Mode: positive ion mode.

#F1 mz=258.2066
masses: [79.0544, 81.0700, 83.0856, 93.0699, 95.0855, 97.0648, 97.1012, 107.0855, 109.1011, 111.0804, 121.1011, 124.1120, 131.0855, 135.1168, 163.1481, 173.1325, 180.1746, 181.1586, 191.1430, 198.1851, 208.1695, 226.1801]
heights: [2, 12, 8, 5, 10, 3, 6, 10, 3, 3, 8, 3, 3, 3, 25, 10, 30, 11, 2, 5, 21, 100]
ion: [null, "C6H9+", "C6H11+", "C7H9+", "C7H11+", null, "C7H13+", "C8H11+", null, null, "C9H13+", null, null, null, "C12H19+ loss of C2H9NO3", "C13H17+ loss of CH11NO3", "C12H22N+ loss of C2H6O3", "C12H21O+ loss of C2H7NO2", null, "C12H24NO+ loss of C2H4O2", "C13H22NO+ loss of CH6O2", "C13H24NO2+ loss of CH4O"]
Annotation: Composition C14H28NO3+; not identified further. Retention 8.9 min.

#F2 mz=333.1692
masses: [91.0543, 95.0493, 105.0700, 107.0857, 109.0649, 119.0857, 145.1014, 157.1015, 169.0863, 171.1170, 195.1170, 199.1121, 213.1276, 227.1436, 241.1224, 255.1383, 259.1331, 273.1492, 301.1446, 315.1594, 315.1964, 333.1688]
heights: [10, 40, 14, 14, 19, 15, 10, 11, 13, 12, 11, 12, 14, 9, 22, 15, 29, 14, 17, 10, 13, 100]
ion: ["C7H7+", "C6H7O+", "C8H9+", "C8H11+", "C7H9O+", "C9H11+", "C11H13+", "C12H13+", "C9H13O3+", "C13H15+", "C15H15+", "C14H15O+", "C15H17O+", "C16H19O+", "C16H17O2+ loss of C3H8O3", "C17H19O2+ loss of C2H6O3", "C16H19O3+ loss of C3H6O2", "C17H21O3+ loss of C2H4O2", "C18H21O4+ loss of CH4O", "C19H23O4+ loss of H2O", null, "C19H25O5+ (precursor)"]
Annotation: Composition C19H25O5+; not identified further. Retention 9.1 min.

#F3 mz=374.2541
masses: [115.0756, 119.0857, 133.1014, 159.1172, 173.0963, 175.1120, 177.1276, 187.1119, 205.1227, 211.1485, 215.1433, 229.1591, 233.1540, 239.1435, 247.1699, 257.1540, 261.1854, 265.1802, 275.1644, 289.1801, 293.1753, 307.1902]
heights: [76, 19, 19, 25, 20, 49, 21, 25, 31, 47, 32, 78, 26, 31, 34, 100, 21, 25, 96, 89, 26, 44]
ion: ["C6H11O2+", "C9H11+", "C10H13+", "C12H15+", "C12H13O+", "C12H15O+", "C12H17O+", "C13H15O+", "C13H17O2+", "C16H19+", null, "C16H21O+", null, null, "C16H23O2+", "C17H21O2+", "C17H25O2+", "C16H25O3+", "C17H23O3+ loss of C2H13NO3", "C18H25O3+ loss of CH11NO3", "C17H25O4+ loss of C2H11NO2", "C18H27O4+ loss of CH9NO2"]
Annotation: Likely formula C19H32O6 ([M+NH4]+, ion C19H36NO6+). Retention 9.2 min.

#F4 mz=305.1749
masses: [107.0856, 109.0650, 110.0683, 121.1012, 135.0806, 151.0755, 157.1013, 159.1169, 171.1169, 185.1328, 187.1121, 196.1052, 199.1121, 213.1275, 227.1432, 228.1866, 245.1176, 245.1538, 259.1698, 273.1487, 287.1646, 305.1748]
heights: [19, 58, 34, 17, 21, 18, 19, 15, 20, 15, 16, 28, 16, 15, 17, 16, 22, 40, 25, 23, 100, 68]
ion: ["C8H11+", "C7H9O+", null, "C9H13+", "C9H11O+", "C9H11O2+", "C12H13+", "C12H15+", "C13H15+", "C14H17+", "C13H15O+", null, "C14H15O+", "C15H17O+ loss of C3H8O3", "C16H19O+ loss of C2H6O3", null, "C15H17O3+ loss of C3H8O", "C16H21O2+ loss of C2H4O2", "C17H23O2+ loss of CH2O2", "C17H21O3+ loss of CH4O", "C18H23O3+ loss of H2O", "C18H25O4+ (precursor)"]
Annotation: Composition C18H25O4+; not identified further. Retention 8.9 min.

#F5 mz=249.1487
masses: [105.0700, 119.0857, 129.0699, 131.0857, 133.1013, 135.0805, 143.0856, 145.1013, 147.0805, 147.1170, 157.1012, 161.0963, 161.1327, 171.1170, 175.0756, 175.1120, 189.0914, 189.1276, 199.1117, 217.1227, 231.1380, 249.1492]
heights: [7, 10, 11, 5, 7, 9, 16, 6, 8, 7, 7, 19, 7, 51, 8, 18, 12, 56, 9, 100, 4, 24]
ion: ["C8H9+", "C9H11+", "C10H9+", "C10H11+", "C10H13+", "C9H11O+", "C11H11+", "C11H13+", "C10H11O+", "C11H15+", "C12H13+ loss of C3H8O3", "C11H13O+ loss of C4H8O2", "C12H17+ loss of C3H4O3", "C13H15+ loss of C2H6O3", "C11H11O2+ loss of C4H10O", "C12H15O+ loss of C3H6O2", "C12H13O2+ loss of C3H8O", "C13H17O+ loss of C2H4O2", "C14H15O+ loss of CH6O2", "C14H17O2+ loss of CH4O", "C15H19O2+ loss of H2O", "C15H21O3+ (precursor)"]
Annotation: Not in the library, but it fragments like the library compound (CC1C(=O)OC2C1CCC1(C)C(=O)C(=O)C(O)C(C)C21) offset by -31.9898 = -O2. Likely C15H20O3, observed as [M+H]+. Most simply two oxygens fewer, position undetermined. The formula is firmer than the structure. Retention 9.1 min.

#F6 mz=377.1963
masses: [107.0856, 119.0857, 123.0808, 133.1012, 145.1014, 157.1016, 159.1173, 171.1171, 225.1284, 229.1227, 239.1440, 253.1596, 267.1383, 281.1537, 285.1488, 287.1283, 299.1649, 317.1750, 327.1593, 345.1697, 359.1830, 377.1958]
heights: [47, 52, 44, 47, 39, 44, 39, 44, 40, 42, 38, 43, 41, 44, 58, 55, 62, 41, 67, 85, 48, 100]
ion: ["C8H11+", "C9H11+", "C8H11O+", "C10H13+", "C11H13+", "C12H13+", "C12H15+", "C13H15+", "C16H17O+", "C15H17O2+", "C17H19O+", "C18H21O+", "C18H19O2+", "C19H21O2+ loss of C2H8O4", "C18H21O3+ loss of C3H8O3", "C17H19O4+ loss of C4H10O2", "C19H23O3+ loss of C2H6O3", "C19H25O4+ loss of C2H4O2", "C20H23O4+ loss of CH6O2", "C20H25O5+ loss of CH4O", null, "C21H29O6+ (precursor)"]
Annotation: Composition C21H29O6+; not identified further. Likely class: Prenol lipids. Retention 9.0 min.

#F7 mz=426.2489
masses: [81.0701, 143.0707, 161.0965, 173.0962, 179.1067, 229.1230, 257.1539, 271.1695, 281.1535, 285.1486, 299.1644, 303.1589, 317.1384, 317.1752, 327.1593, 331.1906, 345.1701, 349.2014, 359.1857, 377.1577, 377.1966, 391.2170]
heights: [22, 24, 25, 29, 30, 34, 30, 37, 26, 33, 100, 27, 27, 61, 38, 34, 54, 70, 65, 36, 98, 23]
ion: ["C6H9+", "C7H11O3+", "C11H13O+", "C12H13O+", "C11H15O2+", "C15H17O2+", null, null, "C19H21O2+", null, "C19H23O3+", null, null, "C19H25O4+", "C20H23O4+ loss of C2H13NO3", "C20H27O4+ loss of C2H9NO3", "C20H25O5+ loss of C2H11NO2", "C20H29O5+ loss of C2H7NO2", "C21H27O5+ loss of CH9NO2", null, "C21H29O6+ loss of CH7NO", null]
Annotation: Likely formula C22H32O7 ([M+NH4]+, ion C22H36NO7+). Retention 9.1 min.

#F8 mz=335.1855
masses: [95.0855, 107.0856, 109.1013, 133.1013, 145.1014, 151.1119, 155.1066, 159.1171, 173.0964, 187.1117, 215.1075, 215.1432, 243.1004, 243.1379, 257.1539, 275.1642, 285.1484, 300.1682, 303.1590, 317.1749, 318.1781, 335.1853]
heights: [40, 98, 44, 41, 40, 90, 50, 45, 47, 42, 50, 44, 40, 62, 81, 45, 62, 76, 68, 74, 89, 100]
ion: ["C7H11+", "C8H11+", "C8H13+", "C10H13+", "C11H13+", "C10H15O+", "C9H15O2+", "C12H15+", "C12H13O+", "C13H15O+", "C14H15O2+", "C15H19O+", null, "C16H19O2+ loss of C3H8O3", "C17H21O2+ loss of C2H6O3", "C17H23O3+ loss of C2H4O2", "C18H21O3+ loss of CH6O2", null, "C18H23O4+ loss of CH4O", "C19H25O4+ loss of H2O", null, "C19H27O5+ (precursor)"]
Annotation: Composition C19H27O5+; not identified further. Retention 9.0 min.

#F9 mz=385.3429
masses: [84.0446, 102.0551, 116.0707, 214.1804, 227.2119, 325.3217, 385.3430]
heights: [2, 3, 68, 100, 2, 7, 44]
ion: [null, null, "C5H10NO2+", "C12H24NO2+", null, "C20H41N2O+ loss of C2H4O2", "C22H45N2O3+ (precursor)"]
Annotation: Likely formula C22H44N2O3 ([M+H]+, ion C22H45N2O3+). Retention 9.0 min.

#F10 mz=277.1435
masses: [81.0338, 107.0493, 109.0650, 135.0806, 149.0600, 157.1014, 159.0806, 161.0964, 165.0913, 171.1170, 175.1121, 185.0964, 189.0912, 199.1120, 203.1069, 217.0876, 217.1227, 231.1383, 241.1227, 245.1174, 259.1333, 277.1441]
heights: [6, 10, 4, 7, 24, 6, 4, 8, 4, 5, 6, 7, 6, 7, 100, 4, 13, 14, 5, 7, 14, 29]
ion: ["C5H5O+", "C7H7O+", "C7H9O+", "C9H11O+", "C9H9O2+", "C12H13+", "C11H11O+", "C11H13O+", "C10H13O2+", "C13H15+", "C12H15O+", "C13H13O+ loss of C3H8O3", "C12H13O2+ loss of C4H8O2", "C14H15O+ loss of C2H6O3", "C13H15O2+ loss of C3H6O2", null, "C14H17O2+ loss of C2H4O2", "C15H19O2+ loss of CH2O2", "C16H17O2+ loss of 2 H2O", "C15H17O3+ loss of CH4O", "C16H19O3+ loss of H2O", "C16H21O4+ (precursor)"]
Annotation: Composition C16H21O4+; not identified further. Retention 9.0 min.

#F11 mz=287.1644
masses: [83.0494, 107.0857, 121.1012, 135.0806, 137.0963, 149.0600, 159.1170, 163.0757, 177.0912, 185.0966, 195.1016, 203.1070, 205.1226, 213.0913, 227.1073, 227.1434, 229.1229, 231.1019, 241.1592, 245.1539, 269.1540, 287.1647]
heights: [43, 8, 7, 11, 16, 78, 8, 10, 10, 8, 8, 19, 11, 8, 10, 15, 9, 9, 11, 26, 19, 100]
ion: ["C5H7O+", "C8H11+", "C9H13+", "C9H11O+", "C9H13O+", "C9H9O2+", "C12H15+", "C10H11O2+", "C11H13O2+", "C13H13O+", "C11H15O3+ loss of C7H8", "C13H15O2+ loss of C5H8O", "C13H17O2+ loss of C5H6O", "C14H13O2+ loss of C4H10O", "C15H15O2+ loss of C3H8O", "C16H19O+ loss of C2H4O2", "C15H17O2+ loss of C3H6O", "C14H15O3+ loss of C4H8", "C17H21O+ loss of CH2O2", "C16H21O2+ loss of C2H2O", "C18H21O2+ loss of H2O", "C18H23O3+ (precursor)"]
Annotation: Composition C18H23O3+; not identified further. Retention 9.1 min.

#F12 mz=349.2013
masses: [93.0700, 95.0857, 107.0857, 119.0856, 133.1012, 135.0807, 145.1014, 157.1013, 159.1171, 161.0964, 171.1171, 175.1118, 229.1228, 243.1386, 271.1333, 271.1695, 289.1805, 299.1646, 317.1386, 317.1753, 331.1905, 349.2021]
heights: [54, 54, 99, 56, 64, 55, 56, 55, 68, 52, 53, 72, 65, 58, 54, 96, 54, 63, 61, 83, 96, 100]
ion: ["C7H9+", "C7H11+", "C8H11+", "C9H11+", "C10H13+", "C9H11O+", "C11H13+", "C12H13+", "C12H15+", "C11H13O+", "C13H15+", "C12H15O+", "C15H17O2+", "C16H19O2+", "C17H19O3+ loss of C3H10O2", "C18H23O2+ loss of C2H6O3", "C18H25O3+ loss of C2H4O2", "C19H23O3+ loss of CH6O2", null, "C19H25O4+ loss of CH4O", "C20H27O4+ loss of H2O", "C20H29O5+ (precursor)"]
Annotation: Composition C20H29O5+; not identified further. Retention 9.1 min.

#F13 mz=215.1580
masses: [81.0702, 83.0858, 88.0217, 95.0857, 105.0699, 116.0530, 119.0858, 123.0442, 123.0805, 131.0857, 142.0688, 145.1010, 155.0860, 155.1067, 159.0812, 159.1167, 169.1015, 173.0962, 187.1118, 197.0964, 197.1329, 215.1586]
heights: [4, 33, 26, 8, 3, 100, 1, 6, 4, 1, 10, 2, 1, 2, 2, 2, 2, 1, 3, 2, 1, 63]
ion: ["C6H9+", "C6H11+", "C3H6NS+", "C7H11+", null, "C5H10NS+ loss of C6H13N", null, null, null, null, "C7H12NS+ loss of C4H11N", null, null, null, null, null, null, null, null, null, null, "C11H23N2S+ (precursor)"]
Annotation: Likely formula C11H22N2S ([M+H]+, ion C11H23N2S+). Retention 9.2 min.

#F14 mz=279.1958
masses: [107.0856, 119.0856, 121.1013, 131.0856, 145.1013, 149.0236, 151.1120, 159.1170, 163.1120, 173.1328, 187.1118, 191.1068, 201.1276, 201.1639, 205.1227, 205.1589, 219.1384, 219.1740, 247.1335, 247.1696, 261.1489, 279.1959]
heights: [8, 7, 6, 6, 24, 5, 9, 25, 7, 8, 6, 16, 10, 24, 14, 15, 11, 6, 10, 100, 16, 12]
ion: ["C8H11+", "C9H11+", "C9H13+", "C10H11+", "C11H13+", null, "C10H15O+", "C12H15+", "C11H15O+", "C13H17+", null, "C12H15O2+ loss of C5H12O", "C14H17O+ loss of C3H10O2", "C15H21+ loss of C2H6O3", "C13H17O2+ loss of C4H10O", "C14H21O+ loss of C3H6O2", "C14H19O2+ loss of C3H8O", "C15H23O+ loss of C2H4O2", null, "C16H23O2+ loss of CH4O", null, "C17H27O3+ (precursor)"]
Annotation: Composition C17H27O3+; not identified further. Retention 9.1 min.

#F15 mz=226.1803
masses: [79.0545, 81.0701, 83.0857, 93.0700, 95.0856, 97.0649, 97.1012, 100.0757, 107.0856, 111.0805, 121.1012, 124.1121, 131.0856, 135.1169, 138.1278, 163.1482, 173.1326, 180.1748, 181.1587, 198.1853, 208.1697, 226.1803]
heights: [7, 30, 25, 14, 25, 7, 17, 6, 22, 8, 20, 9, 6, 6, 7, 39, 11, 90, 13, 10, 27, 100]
ion: ["C6H7+", "C6H9+", "C6H11+", "C7H9+", "C7H11+", "C6H9O+", "C7H13+", "C5H10NO+", "C8H11+", "C7H11O+", "C9H13+", "C8H14N+", "C10H11+ loss of C3H13NO2", "C10H15+ loss of C3H9NO2", "C9H16N+ loss of C4H8O2", "C12H19+ loss of CH5NO2", "C13H17+ loss of 2 H2O + NH3", "C12H22N+ loss of CH2O2", "C12H21O+ loss of CH3NO", null, "C13H22NO+ loss of H2O", "C13H24NO2+ (precursor)"]
Annotation: Level 3: related to the [M+H-H2O]+ ion of Brassylic acid, O=C(O)CCCCCCCCCCCC(=O)O, with +HN -O (-0.9840 Da). That gives C13H24NO2+. Reads as O replaced by NH (such as acid to amide). Treat the relationship as a lead only. Retention 8.9 min.

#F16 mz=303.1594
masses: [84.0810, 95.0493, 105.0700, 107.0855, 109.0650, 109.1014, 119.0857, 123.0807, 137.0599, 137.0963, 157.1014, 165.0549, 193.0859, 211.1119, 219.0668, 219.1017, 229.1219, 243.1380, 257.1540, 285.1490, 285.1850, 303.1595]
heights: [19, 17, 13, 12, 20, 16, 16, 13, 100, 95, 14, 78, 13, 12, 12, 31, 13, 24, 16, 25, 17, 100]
ion: [null, "C6H7O+", "C8H9+", "C8H11+", "C7H9O+", "C8H13+", "C9H11+", "C8H11O+", "C8H9O2+", "C9H13O+", "C12H13+", "C9H9O3+", "C11H13O3+", "C15H15O+ loss of C3H8O3", null, "C13H15O3+ loss of C5H8O", "C15H17O2+ loss of C3H6O2", "C16H19O2+ loss of C2H4O2", "C17H21O2+ loss of CH2O2", "C18H21O3+ loss of H2O", null, "C18H23O4+ (precursor)"]
Annotation: Precursor ion composition C18H23O4+; no structure assigned. Retention 9.1 min.

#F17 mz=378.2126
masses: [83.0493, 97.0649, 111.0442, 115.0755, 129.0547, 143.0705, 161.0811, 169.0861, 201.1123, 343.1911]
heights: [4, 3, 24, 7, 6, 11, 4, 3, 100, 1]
ion: ["C5H7O+", null, "C6H7O2+", "C6H11O2+", "C6H9O3+", "C7H11O3+", null, null, "C10H17O4+", null]
Annotation: Likely formula C17H28O8 ([M+NH4]+, ion C17H32NO8+). Retention 9.1 min.

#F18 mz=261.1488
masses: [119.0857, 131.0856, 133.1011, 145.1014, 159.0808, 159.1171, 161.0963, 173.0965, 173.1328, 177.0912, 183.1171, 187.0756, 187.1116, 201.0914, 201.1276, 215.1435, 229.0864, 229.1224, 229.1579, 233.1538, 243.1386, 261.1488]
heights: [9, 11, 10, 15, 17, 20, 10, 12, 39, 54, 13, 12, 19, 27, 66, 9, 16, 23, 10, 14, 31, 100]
ion: ["C9H11+", "C10H11+", "C10H13+", "C11H13+", "C11H11O+", "C12H15+", "C11H13O+", "C12H13O+ loss of C4H8O2", "C13H17+ loss of C3H4O3", "C11H13O2+ loss of C5H8O", "C14H15+ loss of C2H6O3", "C12H11O2+ loss of C4H10O", "C13H15O+ loss of C3H6O2", "C13H13O2+ loss of C3H8O", "C14H17O+ loss of C2H4O2", "C15H19O+ loss of CH2O2", null, "C15H17O2+ loss of CH4O", null, "C15H21O2+ loss of CO", "C16H19O2+ loss of H2O", "C16H21O3+ (precursor)"]
Annotation: Composition C16H21O3+; not identified further. May be an in-source fragment of F14. Retention 9.1 min.

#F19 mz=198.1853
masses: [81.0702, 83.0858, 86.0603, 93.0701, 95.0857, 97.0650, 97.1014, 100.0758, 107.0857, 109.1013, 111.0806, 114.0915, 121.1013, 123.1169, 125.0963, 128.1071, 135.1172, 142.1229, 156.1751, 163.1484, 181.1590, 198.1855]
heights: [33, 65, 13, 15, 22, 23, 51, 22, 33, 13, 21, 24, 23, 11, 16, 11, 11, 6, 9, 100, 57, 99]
ion: ["C6H9+", "C6H11+", "C4H8NO+", "C7H9+", "C7H11+", "C6H9O+", "C7H13+", "C5H10NO+ loss of C7H14", "C8H11+ loss of C4H13NO", "C8H13+ loss of C4H11NO", "C7H11O+ loss of C5H13N", "C6H12NO+ loss of C6H12", "C9H13+ loss of C3H11NO", "C9H15+ loss of C3H9NO", "C8H13O+ loss of C4H11N", "C7H14NO+ loss of C5H10", "C10H15+ loss of C2H9NO", "C8H16NO+ loss of C4H8", null, "C12H19+ loss of H2O + NH3", "C12H21O+ loss of NH3", "C12H24NO+ (precursor)"]
Annotation: Level 3: related to the [M+H-H2O]+ ion of 3-hydroxylauric acid, CCCCCCCCCC(O)CC(=O)O, with +HN -O (-0.9840 Da). That gives C12H24NO+. Reads as O replaced by NH (such as acid to amide). Retention 9.0 min.

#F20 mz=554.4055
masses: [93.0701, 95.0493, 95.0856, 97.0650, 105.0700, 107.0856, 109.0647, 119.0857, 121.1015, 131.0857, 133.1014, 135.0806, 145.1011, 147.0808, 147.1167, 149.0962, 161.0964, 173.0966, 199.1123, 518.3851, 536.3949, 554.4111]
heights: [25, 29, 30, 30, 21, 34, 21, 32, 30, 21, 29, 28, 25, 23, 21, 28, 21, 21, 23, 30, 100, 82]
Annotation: No annotation. Retention 9.2 min.

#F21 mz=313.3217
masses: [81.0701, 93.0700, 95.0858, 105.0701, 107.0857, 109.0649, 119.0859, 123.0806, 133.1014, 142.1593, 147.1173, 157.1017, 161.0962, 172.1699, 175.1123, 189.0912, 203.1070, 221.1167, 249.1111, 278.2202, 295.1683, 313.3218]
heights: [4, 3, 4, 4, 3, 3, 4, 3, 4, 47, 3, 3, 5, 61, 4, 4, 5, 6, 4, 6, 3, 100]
ion: ["C6H9+", "C7H9+", "C7H11+", "C8H9+", "C8H11+", "C7H9O+", "C9H11+", "C8H11O+", "C10H13+", "C9H20N+", "C11H15+", null, null, "C10H22NO+", null, null, null, null, null, null, null, "C19H41N2O+ (precursor)"]
Annotation: Likely formula C19H40N2O ([M+H]+, ion C19H41N2O+). Retention 9.2 min.

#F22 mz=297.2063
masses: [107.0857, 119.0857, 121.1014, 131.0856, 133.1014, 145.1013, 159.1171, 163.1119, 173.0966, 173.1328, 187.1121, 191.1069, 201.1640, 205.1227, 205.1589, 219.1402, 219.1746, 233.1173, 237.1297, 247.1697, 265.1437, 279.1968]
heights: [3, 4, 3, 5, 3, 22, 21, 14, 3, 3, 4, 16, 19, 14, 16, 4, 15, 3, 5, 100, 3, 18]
ion: [null, null, null, "C10H11+", null, "C11H13+", "C12H15+", "C11H15O+", null, null, null, null, "C15H21+ loss of C2H8O4", null, "C14H21O+ loss of C3H8O3", null, "C15H23O+ loss of C2H6O3", null, null, "C16H23O2+ loss of CH6O2", null, "C17H27O3+ loss of H2O"]
Annotation: Likely formula C17H28O4 ([M+H]+, ion C17H29O4+). Retention 9.1 min.

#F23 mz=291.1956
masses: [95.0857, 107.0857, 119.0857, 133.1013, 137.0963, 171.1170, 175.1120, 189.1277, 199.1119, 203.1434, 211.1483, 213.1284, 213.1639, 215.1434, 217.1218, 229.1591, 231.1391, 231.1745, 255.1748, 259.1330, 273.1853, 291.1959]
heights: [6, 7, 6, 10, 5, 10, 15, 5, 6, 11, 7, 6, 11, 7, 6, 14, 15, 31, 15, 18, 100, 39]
ion: ["C7H11+", "C8H11+", "C9H11+", "C10H13+", "C9H13O+", "C13H15+", "C12H15O+", "C13H17O+", null, "C14H19O+ loss of C4H8O2", "C16H19+ loss of C2H8O3", "C15H17O+ loss of C3H10O2", "C16H21+ loss of C2H6O3", "C15H19O+ loss of C3H8O2", "C14H17O2+ loss of C4H10O", "C16H21O+ loss of C2H6O2", "C15H19O2+ loss of C3H8O", "C16H23O+ loss of C2H4O2", "C18H23O+ loss of 2 H2O", null, "C18H25O2+ loss of H2O", "C18H27O3+ (precursor)"]
Annotation: Likely formula C18H26O3 ([M+H]+, ion C18H27O3+). Retention 9.0 min.

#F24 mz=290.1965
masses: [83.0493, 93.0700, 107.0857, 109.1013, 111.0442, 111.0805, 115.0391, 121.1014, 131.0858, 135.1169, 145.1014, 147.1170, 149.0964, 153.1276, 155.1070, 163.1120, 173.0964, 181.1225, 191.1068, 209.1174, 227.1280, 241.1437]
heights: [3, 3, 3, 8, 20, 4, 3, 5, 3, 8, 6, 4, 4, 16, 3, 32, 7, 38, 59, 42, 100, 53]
ion: ["C5H7O+", "C7H9+", "C8H11+", "C8H13+", "C6H7O2+", "C7H11O+", null, "C9H13+", null, "C10H15+", "C11H13+", "C11H15+", "C10H13O+", "C10H17O+", null, "C11H15O+", "C12H13O+", "C11H17O2+", "C12H15O2+ loss of C2H13NO3", "C12H17O3+ loss of C2H11NO2", "C12H19O4+ loss of C2H9NO", null]
Annotation: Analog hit: 4-Oxododecanedioic acid | O=C(O)CCCCCCCC(=O)CCC(=O)O | [M+NH4]+ | delta +28.0313 | +C2H4. Ion C14H28NO5+, neutral C14H24O5. Treat the relationship as a lead only. Retention 9.0 min.

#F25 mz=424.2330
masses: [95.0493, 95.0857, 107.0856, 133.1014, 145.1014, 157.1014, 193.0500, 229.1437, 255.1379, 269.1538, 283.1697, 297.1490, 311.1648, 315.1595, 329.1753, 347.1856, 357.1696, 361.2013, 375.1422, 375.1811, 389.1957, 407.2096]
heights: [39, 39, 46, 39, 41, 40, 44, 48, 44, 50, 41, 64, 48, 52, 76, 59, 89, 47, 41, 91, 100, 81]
ion: ["C6H7O+", "C7H11+", "C8H11+", "C10H13+", "C11H13+", "C12H13+", "C10H9O4+", "C12H21O4+", null, null, "C19H23O2+", "C19H21O3+", "C20H23O3+", "C19H23O4+", "C20H25O4+ loss of C2H9NO3", "C20H27O5+ loss of C2H7NO2", "C21H25O5+ loss of CH9NO2", "C21H29O5+ loss of CH5NO2", null, "C21H27O6+ loss of CH7NO", "C22H29O6+ loss of H2O + NH3", null]
Annotation: Likely formula C22H30O7 ([M+NH4]+, ion C22H34NO7+). Retention 8.9 min.

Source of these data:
Source given for the study: Ocean Environmental Samples
Instrument: Q Exactive
Study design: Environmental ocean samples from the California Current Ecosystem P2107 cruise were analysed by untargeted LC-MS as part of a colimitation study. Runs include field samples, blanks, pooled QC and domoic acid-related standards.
This injection: method: Q Exactive
Data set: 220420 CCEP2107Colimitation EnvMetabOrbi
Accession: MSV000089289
